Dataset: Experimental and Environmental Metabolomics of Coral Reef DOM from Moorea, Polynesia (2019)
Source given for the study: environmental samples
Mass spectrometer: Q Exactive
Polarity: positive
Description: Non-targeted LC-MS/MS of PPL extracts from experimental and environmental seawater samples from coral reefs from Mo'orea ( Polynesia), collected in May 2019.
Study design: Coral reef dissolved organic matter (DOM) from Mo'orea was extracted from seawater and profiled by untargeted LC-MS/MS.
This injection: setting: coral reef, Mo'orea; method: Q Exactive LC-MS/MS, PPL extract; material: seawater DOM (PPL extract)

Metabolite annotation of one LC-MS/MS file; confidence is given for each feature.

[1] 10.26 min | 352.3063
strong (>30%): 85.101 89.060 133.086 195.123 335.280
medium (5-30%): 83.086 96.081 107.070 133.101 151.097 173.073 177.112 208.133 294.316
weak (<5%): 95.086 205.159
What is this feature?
C18H42NO5+; most likely C18H38O5 as [M+NH4]+. No structure assigned. Likely class: Organooxygen compounds. Estimated probability 0.96.
Candidates for C18H38O5 [M+NH4]+, with the chance of each: 37% 2-[2-[2-(2-decoxyethoxy)ethoxy]ethoxy]ethanol, CCCCCCCCCCOCCOCCOCCOCCO; 5% 2-[2-[2-[2-(8-methylnonoxy)ethoxy]ethoxy]ethoxy]ethanol, CC(C)CCCCCCCOCCOCCOCCOCCO; 58% other
Peak assignments: 83.086 C6H11+; 85.101 C6H13+; 95.086 C7H11+; 107.070 C4H11O3+; 133.101 C10H13+; 151.097 C6H15O4+; 195.123 C8H19O5+; 335.280 C18H39O5+

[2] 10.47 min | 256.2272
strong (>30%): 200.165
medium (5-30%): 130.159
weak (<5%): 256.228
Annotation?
C15H30NO2+; most likely C15H29NO2 as [M+H]+. No structure assigned. Estimated probability 0.90.
Peak assignments: 130.159 C8H20N+; 200.165 C11H22NO2+; 256.228 C15H30NO2+ (precursor)

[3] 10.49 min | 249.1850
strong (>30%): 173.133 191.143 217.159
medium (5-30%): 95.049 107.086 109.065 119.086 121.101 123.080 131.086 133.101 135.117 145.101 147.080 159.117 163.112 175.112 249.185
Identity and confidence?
Composition C16H25O2+; not identified further. Estimated probability 1.00.
Peak assignments: 95.049 C6H7O+; 107.086 C8H11+; 109.065 C7H9O+; 119.086 C9H11+; 121.101 C9H13+; 123.080 C8H11O+; 131.086 C10H11+; 133.101 C10H13+; 135.117 C10H15+; 145.101 C11H13+; 147.080 C10H11O+; 159.117 C12H15+; 163.112 C11H15O+; 173.133 C13H17+; 175.112 C12H15O+; 191.143 C13H19O+; 217.159 C15H21O+; 249.185 C16H25O2+ (precursor)

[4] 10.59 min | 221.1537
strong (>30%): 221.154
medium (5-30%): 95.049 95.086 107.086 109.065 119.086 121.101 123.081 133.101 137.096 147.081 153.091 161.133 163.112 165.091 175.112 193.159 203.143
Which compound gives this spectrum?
Composition C14H21O2+; not identified further. Estimated probability 1.00.
Peak assignments: 95.049 C6H7O+; 95.086 C7H11+; 107.086 C8H11+; 109.065 C7H9O+; 119.086 C9H11+; 121.101 C9H13+; 123.081 C8H11O+; 133.101 C10H13+; 137.096 C9H13O+; 147.081 C10H11O+; 153.091 C9H13O2+; 161.133 C12H17+; 163.112 C11H15O+; 165.091 C10H13O2+; 175.112 C12H15O+; 193.159 C13H21O+; 203.143 C14H19O+; 221.154 C14H21O2+ (precursor)

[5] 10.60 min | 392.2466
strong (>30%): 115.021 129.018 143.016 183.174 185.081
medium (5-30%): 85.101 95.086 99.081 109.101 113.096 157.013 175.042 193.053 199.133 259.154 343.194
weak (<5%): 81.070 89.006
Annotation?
Tentative composition C19H38NO5S+. Estimated probability 0.78.
Peak assignments: 81.070 C6H9+; 85.101 C6H13+; 89.006 C3H5OS+; 95.086 C7H11+; 99.081 C6H11O+; 109.101 C8H13+; 113.096 C7H13O+; 115.021 C5H7OS+; 129.018 C5H5O4+; 143.016 C6H7O2S+; 157.013 C6H5O5+; 175.042 C7H11O3S+; 183.174 C12H23O+; 185.081 C9H13O4+; 193.053 C7H13O4S+; 199.133 C11H19O3+; 259.154 C13H23O5+; 343.194 C18H31O4S+

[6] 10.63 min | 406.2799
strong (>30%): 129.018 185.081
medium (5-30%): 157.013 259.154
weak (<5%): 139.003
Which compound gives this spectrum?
C20H40NO7+; most likely C20H36O7 as [M+NH4]+. No structure assigned. Likely class: Carboxylic acids and derivatives. Estimated probability 0.99.
Candidates for C20H36O7 [M+NH4]+, with the chance of each: 28% CCCCCCOC(=O)C(O)(CC(=O)OCCCC)CC(=O)OCCCC; 15% CCCCCCOC(=O)CC(O)(CC(=O)OCCCC)C(=O)OCCCC (in silico); 4% tributyl 2-ethoxypropane-1,2,3-tricarboxylate, CCCCOC(=O)CC(CC(=O)OCCCC)(OCC)C(=O)OCCCC; 53% other
Peak assignments: 129.018 C5H5O4+; 157.013 C6H5O5+; 185.081 C9H13O4+; 259.154 C13H23O5+

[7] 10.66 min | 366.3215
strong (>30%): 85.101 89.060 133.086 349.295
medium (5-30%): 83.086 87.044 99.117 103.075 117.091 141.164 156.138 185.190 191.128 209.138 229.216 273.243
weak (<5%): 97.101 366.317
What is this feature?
C19H44NO5+; most likely C19H40O5 as [M+NH4]+. No structure assigned. Likely class: Organooxygen compounds. Estimated probability 0.98.
Peak assignments: 83.086 C6H11+; 85.101 C6H13+; 87.044 C4H7O2+; 97.101 C7H13+; 99.117 C7H15+; 103.075 C5H11O2+; 117.091 C6H13O2+; 141.164 C10H21+; 156.138 C9H18NO+; 185.190 C12H25O+; 191.128 C9H19O4+; 209.138 C9H21O5+; 273.243 C16H33O3+; 349.295 C19H41O5+

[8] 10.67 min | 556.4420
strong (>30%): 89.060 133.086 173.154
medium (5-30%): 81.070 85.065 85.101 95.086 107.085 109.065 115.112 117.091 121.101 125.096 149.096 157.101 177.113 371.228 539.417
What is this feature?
C28H62NO9+; most likely C28H58O9 as [M+NH4]+. No structure assigned. Likely class: Organooxygen compounds. Estimated probability 0.96.
Peak assignments: 81.070 C6H9+; 85.065 C5H9O+; 85.101 C6H13+; 89.060 C4H9O2+; 95.086 C7H11+; 107.085 C8H11+; 109.065 C7H9O+; 115.112 C7H15O+; 117.091 C6H13O2+; 121.101 C9H13+; 125.096 C8H13O+; 133.086 C6H13O3+; 149.096 C10H13O+; 157.101 C12H13+; 173.154 C10H21O2+; 177.113 C8H17O4+; 371.228 C16H35O9+; 539.417 C28H59O9+

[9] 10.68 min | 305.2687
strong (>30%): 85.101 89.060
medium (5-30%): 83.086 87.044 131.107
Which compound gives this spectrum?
C17H37O4+; most likely C17H36O4 as [M+H]+. No structure assigned. Likely class: Organooxygen compounds. Estimated probability 0.98.
Candidates for C17H36O4 [M+H]+, with the chance of each: 17% CCCCCCCCCCOCCOCCOCC(C)O (in silico); 3% CCCCCCCCCCOCCOCCOCCCO (in silico); 80% other
Peak assignments: 83.086 C6H11+; 85.101 C6H13+; 87.044 C4H7O2+; 131.107 C7H15O2+

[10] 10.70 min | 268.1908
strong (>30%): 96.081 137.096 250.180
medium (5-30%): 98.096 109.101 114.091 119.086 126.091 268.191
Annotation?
Composition C15H26NO3+; not identified further. Estimated probability 1.00.
Peak assignments: 96.081 C6H10N+; 98.096 C6H12N+; 109.101 C8H13+; 114.091 C6H12NO+; 119.086 C9H11+; 126.091 C7H12NO+; 137.096 C9H13O+; 250.180 C15H24NO2+; 268.191 C15H26NO3+ (precursor)

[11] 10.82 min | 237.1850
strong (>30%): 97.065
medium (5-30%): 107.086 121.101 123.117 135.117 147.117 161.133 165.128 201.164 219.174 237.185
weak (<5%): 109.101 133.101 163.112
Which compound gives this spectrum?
C15H25O2+; most likely C15H24O2 as [M+H]+. No structure assigned. Estimated probability 0.80.
Peak assignments: 97.065 C6H9O+; 107.086 C8H11+; 109.101 C8H13+; 121.101 C9H13+; 123.117 C9H15+; 133.101 C10H13+; 135.117 C10H15+; 147.117 C11H15+; 161.133 C12H17+; 163.112 C11H15O+; 165.128 C11H17O+; 201.164 C15H21+; 219.174 C15H23O+; 237.185 C15H25O2+ (precursor)

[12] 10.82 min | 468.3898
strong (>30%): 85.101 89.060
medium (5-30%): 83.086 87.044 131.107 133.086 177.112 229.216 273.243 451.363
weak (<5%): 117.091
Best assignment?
C24H54NO7+; most likely C24H50O7 as [M+NH4]+. No structure assigned. Likely class: Organooxygen compounds. Estimated probability 0.99.
Peak assignments: 83.086 C6H11+; 85.101 C6H13+; 87.044 C4H7O2+; 117.091 C6H13O2+; 131.107 C7H15O2+; 229.216 C14H29O2+; 451.363 C24H51O7+

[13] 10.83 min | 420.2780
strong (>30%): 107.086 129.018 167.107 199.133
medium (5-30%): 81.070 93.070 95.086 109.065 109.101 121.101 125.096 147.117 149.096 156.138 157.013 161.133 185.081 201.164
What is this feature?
Tentative composition C21H42NO5S+. Another ion of the same compound would help confirm this. Estimated probability 0.82.
Peak assignments: 81.070 C6H9+; 93.070 C7H9+; 95.086 C7H11+; 107.086 C8H11+; 109.065 C7H9O+; 109.101 C8H13+; 121.101 C9H13+; 125.096 C8H13O+; 129.018 C5H5O4+; 147.117 C11H15+; 149.096 C10H13O+; 156.138 C9H18NO+; 157.013 C6H5O5+; 161.133 C12H17+; 167.107 C10H15O2+; 185.081 C9H13O4+; 199.133 C11H19O3+; 201.164 C15H21+

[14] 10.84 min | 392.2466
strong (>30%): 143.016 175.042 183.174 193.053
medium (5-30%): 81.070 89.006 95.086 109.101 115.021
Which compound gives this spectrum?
C19H38NO5S+; most likely C19H34O5S as [M+NH4]+. No structure assigned. Estimated probability 0.94.
Peak assignments: 81.070 C6H9+; 89.006 C3H5OS+; 95.086 C7H11+; 109.101 C8H13+; 115.021 C5H7OS+; 143.016 C6H7O2S+; 175.042 C7H11O3S+; 183.174 C12H23O+; 193.053 C7H13O4S+

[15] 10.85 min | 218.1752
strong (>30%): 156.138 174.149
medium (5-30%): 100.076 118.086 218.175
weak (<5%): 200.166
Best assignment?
Composition C11H24NO3+; not identified further. Estimated probability 1.00.
Peak assignments: 100.076 C5H10NO+; 118.086 C5H12NO2+; 156.138 C9H18NO+; 174.149 C9H20NO2+; 200.166 C11H22NO2+; 218.175 C11H24NO3+ (precursor)

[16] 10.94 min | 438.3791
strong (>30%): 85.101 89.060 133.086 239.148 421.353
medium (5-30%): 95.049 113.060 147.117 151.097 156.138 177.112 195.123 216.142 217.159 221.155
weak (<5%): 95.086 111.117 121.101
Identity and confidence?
C23H52NO6+; most likely C23H48O6 as [M+NH4]+. No structure assigned. Likely class: Organooxygen compounds. Estimated probability 0.95.
Candidates for C23H48O6 [M+NH4]+, with the chance of each: 30% 2-[2-[2-[2-(2-tridecoxyethoxy)ethoxy]ethoxy]ethoxy]ethanol, CCCCCCCCCCCCCOCCOCCOCCOCCOCCO; 70% other
Peak assignments: 85.101 C6H13+; 95.049 C6H7O+; 95.086 C7H11+; 111.117 C8H15+; 113.060 C6H9O2+; 121.101 C9H13+; 147.117 C11H15+; 151.097 C6H15O4+; 156.138 C9H18NO+; 195.123 C8H19O5+; 217.159 C15H21O+; 239.148 C10H23O6+; 421.353 C23H49O6+

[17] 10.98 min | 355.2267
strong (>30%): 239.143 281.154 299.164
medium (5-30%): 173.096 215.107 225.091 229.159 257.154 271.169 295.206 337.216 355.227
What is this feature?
Composition C23H31O3+; not identified further. Estimated probability 1.00.
Peak assignments: 173.096 C12H13O+; 215.107 C14H15O2+; 225.091 C15H13O2+; 229.159 C16H21O+; 239.143 C17H19O+; 257.154 C17H21O2+; 271.169 C18H23O2+; 281.154 C19H21O2+; 295.206 C21H27O+; 299.164 C19H23O3+; 337.216 C23H29O2+; 355.227 C23H31O3+ (precursor)

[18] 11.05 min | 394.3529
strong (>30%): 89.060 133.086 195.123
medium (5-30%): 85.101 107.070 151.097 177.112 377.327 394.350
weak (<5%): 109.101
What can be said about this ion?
C21H48NO5+; most likely C21H44O5 as [M+NH4]+. No structure assigned. Likely class: Organooxygen compounds. Estimated probability 0.94.
Candidates for C21H44O5 [M+NH4]+, with the chance of each: 13% 2-[2-[2-(2-tridecoxyethoxy)ethoxy]ethoxy]ethanol, CCCCCCCCCCCCCOCCOCCOCCOCCO; 6% 2-[2-[2-(2-tridecan-7-yloxyethoxy)ethoxy]ethoxy]ethanol, CCCCCCC(CCCCCC)OCCOCCOCCOCCO; 4% CCCCCCCCCCCC(C)OCCOCCOCCOCCO (in silico); 77% other
Peak assignments: 85.101 C6H13+; 107.070 C4H11O3+; 109.101 C8H13+; 151.097 C6H15O4+; 195.123 C8H19O5+; 377.327 C21H45O5+; 394.350 C21H48NO5+ (precursor)

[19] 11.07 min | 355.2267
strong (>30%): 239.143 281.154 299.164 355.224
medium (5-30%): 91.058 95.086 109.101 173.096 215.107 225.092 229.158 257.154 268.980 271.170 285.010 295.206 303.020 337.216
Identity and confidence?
Composition C23H31O3+; not identified further. Estimated probability 1.00.
Peak assignments: 95.086 C7H11+; 109.101 C8H13+; 173.096 C12H13O+; 215.107 C14H15O2+; 225.092 C15H13O2+; 229.158 C16H21O+; 239.143 C17H19O+; 257.154 C17H21O2+; 271.170 C18H23O2+; 281.154 C19H21O2+; 295.206 C21H27O+; 299.164 C19H23O3+; 337.216 C23H29O2+; 355.224 C23H31O3+ (precursor)

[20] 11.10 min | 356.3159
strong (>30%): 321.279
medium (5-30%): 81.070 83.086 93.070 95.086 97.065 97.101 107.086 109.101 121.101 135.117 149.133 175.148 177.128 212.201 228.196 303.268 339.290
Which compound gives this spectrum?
Composition C21H42NO3+; not identified further. Estimated probability 1.00.
Peak assignments: 81.070 C6H9+; 83.086 C6H11+; 93.070 C7H9+; 95.086 C7H11+; 97.065 C6H9O+; 97.101 C7H13+; 107.086 C8H11+; 109.101 C8H13+; 121.101 C9H13+; 135.117 C10H15+; 149.133 C11H17+; 175.148 C13H19+; 177.128 C12H17O+; 212.201 C13H26NO+; 228.196 C13H26NO2+; 303.268 C21H35O+; 321.279 C21H37O2+; 339.290 C21H39O3+

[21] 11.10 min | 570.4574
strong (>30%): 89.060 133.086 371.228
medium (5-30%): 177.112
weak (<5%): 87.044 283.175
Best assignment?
C29H64NO9+; most likely C29H60O9 as [M+NH4]+. No structure assigned. Likely class: Organooxygen compounds. Estimated probability 0.96.
Candidates for C29H60O9 [M+NH4]+, with the chance of each: 26% CCCCCCCCCCCC(C)OCCOCCOCCOCCOCCOCCOCCOCCO; 14% CCCCCCCCCCCCCOCCOCCOCCOCCOCCOCCOCCOCCO; 4% CCCCCCCCCCC(CC)OCCOCCOCCOCCOCCOCCOCCOCCO (in silico); 3% CCCCCCC(CCCCCC)OCCOCCOCCOCCOCCOCCOCCOCCO (in silico); 53% other
Peak assignments: 87.044 C4H7O2+; 89.060 C4H9O2+; 133.086 C6H13O3+; 177.112 C8H17O4+; 283.175 C12H27O7+; 371.228 C16H35O9+

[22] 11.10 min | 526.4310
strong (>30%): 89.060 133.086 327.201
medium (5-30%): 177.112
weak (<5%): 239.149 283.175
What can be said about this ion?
C27H60NO8+; most likely C27H56O8 as [M+NH4]+. No structure assigned. Likely class: Organooxygen compounds. Estimated probability 0.99.
Candidates for C27H56O8 [M+NH4]+, with the chance of each: 19% CCCCCCCCCCCCCOCCOCCOCCOCCOCCOCCOCCO; 10% CCCCCCCCCCCC(C)OCCOCCOCCOCCOCCOCCOCCO (in silico); 71% other
Peak assignments: 239.149 C10H23O6+; 283.175 C12H27O7+; 327.201 C14H31O8+

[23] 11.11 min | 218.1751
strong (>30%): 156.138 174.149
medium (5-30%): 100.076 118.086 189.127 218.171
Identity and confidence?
Composition C11H24NO3+; not identified further. Estimated probability 1.00.
Peak assignments: 100.076 C5H10NO+; 118.086 C5H12NO2+; 156.138 C9H18NO+; 174.149 C9H20NO2+

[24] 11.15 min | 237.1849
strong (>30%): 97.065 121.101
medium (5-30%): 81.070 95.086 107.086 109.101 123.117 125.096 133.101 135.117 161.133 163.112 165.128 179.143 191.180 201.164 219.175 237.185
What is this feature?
Composition C15H25O2+; not identified further. Estimated probability 1.00.
Peak assignments: 81.070 C6H9+; 95.086 C7H11+; 97.065 C6H9O+; 107.086 C8H11+; 109.101 C8H13+; 121.101 C9H13+; 123.117 C9H15+; 125.096 C8H13O+; 133.101 C10H13+; 135.117 C10H15+; 161.133 C12H17+; 163.112 C11H15O+; 165.128 C11H17O+; 179.143 C12H19O+; 191.180 C14H23+; 201.164 C15H21+; 219.175 C15H23O+; 237.185 C15H25O2+ (precursor)

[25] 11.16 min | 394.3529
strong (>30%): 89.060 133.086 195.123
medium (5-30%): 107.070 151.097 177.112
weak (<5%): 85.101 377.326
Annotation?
C21H48NO5+; most likely C21H44O5 as [M+NH4]+. No structure assigned. Likely class: Organooxygen compounds. Estimated probability 0.98.
Candidates for C21H44O5 [M+NH4]+, with the chance of each: 13% 2-[2-[2-(2-tridecoxyethoxy)ethoxy]ethoxy]ethanol, CCCCCCCCCCCCCOCCOCCOCCOCCO; 6% 2-[2-[2-(2-tridecan-7-yloxyethoxy)ethoxy]ethoxy]ethanol, CCCCCCC(CCCCCC)OCCOCCOCCOCCO; 4% CCCCCCCCCCCC(C)OCCOCCOCCOCCO (in silico); 77% other
Peak assignments: 85.101 C6H13+; 107.070 C4H11O3+; 151.097 C6H15O4+; 195.123 C8H19O5+; 377.326 C21H45O5+

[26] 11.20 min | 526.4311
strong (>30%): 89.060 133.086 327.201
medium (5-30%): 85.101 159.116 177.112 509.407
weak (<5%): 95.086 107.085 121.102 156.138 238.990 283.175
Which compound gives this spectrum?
C27H60NO8+; most likely C27H56O8 as [M+NH4]+. No structure assigned. Likely class: Organooxygen compounds. Estimated probability 0.94.
Candidates for C27H56O8 [M+NH4]+, with the chance of each: 19% CCCCCCCCCCCCCOCCOCCOCCOCCOCCOCCOCCO; 10% CCCCCCCCCCCC(C)OCCOCCOCCOCCOCCOCCOCCO (in silico); 71% other
Peak assignments: 85.101 C6H13+; 95.086 C7H11+; 107.085 C8H11+; 121.102 C9H13+; 156.138 C9H18NO+; 159.116 C12H15+; 283.175 C12H27O7+; 327.201 C14H31O8+

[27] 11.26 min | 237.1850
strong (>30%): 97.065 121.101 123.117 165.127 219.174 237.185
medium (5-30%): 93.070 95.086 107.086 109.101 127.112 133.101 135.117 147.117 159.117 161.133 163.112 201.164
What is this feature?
Composition C15H25O2+; not identified further. Estimated probability 1.00.
Peak assignments: 93.070 C7H9+; 95.086 C7H11+; 97.065 C6H9O+; 107.086 C8H11+; 109.101 C8H13+; 121.101 C9H13+; 123.117 C9H15+; 127.112 C8H15O+; 133.101 C10H13+; 135.117 C10H15+; 147.117 C11H15+; 159.117 C12H15+; 161.133 C12H17+; 163.112 C11H15O+; 165.127 C11H17O+; 201.164 C15H21+; 219.174 C15H23O+; 237.185 C15H25O2+ (precursor)

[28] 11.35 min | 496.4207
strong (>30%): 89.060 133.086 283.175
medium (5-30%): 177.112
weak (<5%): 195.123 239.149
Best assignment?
C26H58NO7+; most likely C26H54O7 as [M+NH4]+. No structure assigned. Likely class: Organooxygen compounds. Estimated probability 0.92.
Candidates for C26H54O7 [M+NH4]+, with the chance of each: 30% 3,6,9,12,15,18-Hexaoxadotriacontan-1-ol, CCCCCCCCCCCCCCOCCOCCOCCOCCOCCOCCO; 7% CCCCCCCCCCCCC(C)OCCOCCOCCOCCOCCOCCO (in silico); 63% other
Peak assignments: 195.123 C8H19O5+; 239.149 C10H23O6+; 283.175 C12H27O7+

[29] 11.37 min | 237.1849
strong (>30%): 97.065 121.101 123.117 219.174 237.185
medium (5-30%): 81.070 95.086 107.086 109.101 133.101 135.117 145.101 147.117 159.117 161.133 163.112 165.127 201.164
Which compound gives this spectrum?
Composition C15H25O2+; not identified further. Estimated probability 1.00.
Peak assignments: 81.070 C6H9+; 95.086 C7H11+; 97.065 C6H9O+; 107.086 C8H11+; 109.101 C8H13+; 121.101 C9H13+; 123.117 C9H15+; 133.101 C10H13+; 135.117 C10H15+; 147.117 C11H15+; 159.117 C12H15+; 161.133 C12H17+; 163.112 C11H15O+; 165.127 C11H17O+; 201.164 C15H21+; 219.174 C15H23O+; 237.185 C15H25O2+ (precursor)
